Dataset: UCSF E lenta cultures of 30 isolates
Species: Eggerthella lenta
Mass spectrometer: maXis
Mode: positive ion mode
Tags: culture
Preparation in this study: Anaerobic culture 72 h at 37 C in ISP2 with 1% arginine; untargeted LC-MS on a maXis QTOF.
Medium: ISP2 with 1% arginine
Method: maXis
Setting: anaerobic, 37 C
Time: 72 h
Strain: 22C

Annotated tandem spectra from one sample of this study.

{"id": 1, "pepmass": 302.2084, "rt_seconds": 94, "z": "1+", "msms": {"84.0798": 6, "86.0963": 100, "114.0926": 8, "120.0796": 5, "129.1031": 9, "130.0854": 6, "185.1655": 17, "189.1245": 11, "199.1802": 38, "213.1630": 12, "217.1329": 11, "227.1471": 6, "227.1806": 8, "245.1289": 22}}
C14H28N3O4+; most likely C14H27N3O4 as [M+H]+. No structure assigned.
Peak assignments: 86.0963: C5H12N+; 114.0926: C6H12NO+; 129.1031: C6H13N2O+; 185.1655: C10H21N2O+; 189.1245: C8H17N2O3+; 199.1802: C11H23N2O+; 217.1329: C13H17N2O+

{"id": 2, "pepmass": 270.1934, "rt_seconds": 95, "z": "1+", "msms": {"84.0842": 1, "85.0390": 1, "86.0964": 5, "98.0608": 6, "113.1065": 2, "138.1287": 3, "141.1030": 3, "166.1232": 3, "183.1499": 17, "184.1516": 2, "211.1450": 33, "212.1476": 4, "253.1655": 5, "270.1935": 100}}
C12H24N5O2+; most likely C12H23N5O2 as [M+H]+. No structure assigned. Likely class: Carboxylic acids and derivatives.
Ranked candidates for C12H23N5O2 [M+H]+: cyclo(L-Leu-Arg), CC(C)CC1NC(=O)C(CCCNC(=N)N)NC1=O: 0.44; CCC(C)C1NC(=O)C(CCCNC(=N)N)NC1=O (in silico): 0.07; something else: 0.49
Peak assignments: 85.0390: C3H5N2O+; 86.0964: C5H12N+; 98.0608: C5H8NO+; 138.1287: C9H16N+; 141.1030: C7H13N2O+; 166.1232: C10H16NO+; 183.1499: C10H19N2O+; 211.1450: C11H19N2O2+; 253.1655: C12H21N4O2+; 270.1935: C12H24N5O2+ precursor

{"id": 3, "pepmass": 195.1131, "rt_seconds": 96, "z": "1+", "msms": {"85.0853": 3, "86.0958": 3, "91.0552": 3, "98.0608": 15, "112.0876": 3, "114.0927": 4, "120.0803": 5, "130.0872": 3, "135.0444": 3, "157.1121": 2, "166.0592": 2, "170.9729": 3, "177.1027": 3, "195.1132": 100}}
Composition C10H15N2O2+; not identified further.
Peak assignments: 86.0958: C5H12N+; 91.0552: C7H7+; 98.0608: C5H8NO+; 120.0803: C8H10N+; 130.0872: C6H12NO2+; 135.0444: C8H7O2+; 177.1027: C10H13N2O+; 195.1132: C10H15N2O2+ precursor
